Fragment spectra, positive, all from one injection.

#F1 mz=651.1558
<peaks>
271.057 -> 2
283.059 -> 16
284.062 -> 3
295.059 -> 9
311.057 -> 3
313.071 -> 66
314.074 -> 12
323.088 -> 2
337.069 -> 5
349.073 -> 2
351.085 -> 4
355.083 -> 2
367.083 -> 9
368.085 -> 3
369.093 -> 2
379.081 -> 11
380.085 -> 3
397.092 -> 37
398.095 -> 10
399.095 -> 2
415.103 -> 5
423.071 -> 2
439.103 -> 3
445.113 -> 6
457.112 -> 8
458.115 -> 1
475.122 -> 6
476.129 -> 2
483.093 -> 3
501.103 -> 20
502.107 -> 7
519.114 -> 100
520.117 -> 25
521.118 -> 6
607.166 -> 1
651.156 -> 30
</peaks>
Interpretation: Composition C29H31O17+; not identified further. Elutes at 231 s.
Peak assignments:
m/z 283.059 C16H11O5+
m/z 295.059 C17H11O5+
m/z 313.071 C17H13O6+
m/z 337.069 C19H13O6+
m/z 367.083 C20H15O7+
m/z 379.081 C21H15O7+
m/z 397.092 C21H17O8+
m/z 415.103 C21H19O9+
m/z 445.113 C22H21O10+
m/z 457.112 C23H21O10+ (loss of C6H10O7)
m/z 475.122 C23H23O11+ (loss of C6H8O6)
m/z 501.103 C24H21O12+ (loss of C5H10O5)
m/z 519.114 C24H23O13+ (loss of C5H8O4)
m/z 651.156 C29H31O17+ precursor

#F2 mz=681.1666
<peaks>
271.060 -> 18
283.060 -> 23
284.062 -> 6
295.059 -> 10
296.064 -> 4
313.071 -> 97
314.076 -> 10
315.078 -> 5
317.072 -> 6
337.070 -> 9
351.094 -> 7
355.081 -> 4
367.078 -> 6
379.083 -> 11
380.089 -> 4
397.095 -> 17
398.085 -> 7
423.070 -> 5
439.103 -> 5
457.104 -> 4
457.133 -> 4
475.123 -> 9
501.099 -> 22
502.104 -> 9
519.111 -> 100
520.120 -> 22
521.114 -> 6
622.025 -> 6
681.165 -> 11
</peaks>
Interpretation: Composition C30H33O18+; not identified further. Elutes at 229 s.
Peak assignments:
m/z 271.060 C15H11O5+
m/z 283.060 C16H11O5+
m/z 295.059 C17H11O5+
m/z 313.071 C17H13O6+
m/z 317.072 C9H17O12+
m/z 337.070 C19H13O6+
m/z 351.094 C13H19O11+
m/z 379.083 C21H15O7+
m/z 423.070 C22H15O9+
m/z 439.103 C23H19O9+
m/z 457.133 C20H25O12+
m/z 475.123 C23H23O11+
m/z 501.099 C24H21O12+ (loss of C6H12O6)
m/z 519.111 C24H23O13+ (loss of C6H10O5)
m/z 681.165 C30H33O18+ precursor

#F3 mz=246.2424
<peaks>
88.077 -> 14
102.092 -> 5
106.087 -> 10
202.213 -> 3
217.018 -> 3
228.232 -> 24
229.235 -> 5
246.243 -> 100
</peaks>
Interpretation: Composition C14H32NO2+; not identified further. Class: Fatty Acyls. Elutes at 302 s.
Peak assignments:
m/z 228.232 C14H30NO+ (loss of H2O)
m/z 246.243 C14H32NO2+ precursor

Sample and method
Source given for the study: food metagenome
MS platform: maXis
Method: dilution 1x
Material: chard
Data set: GFOP - subsets - Qemistree
Accession: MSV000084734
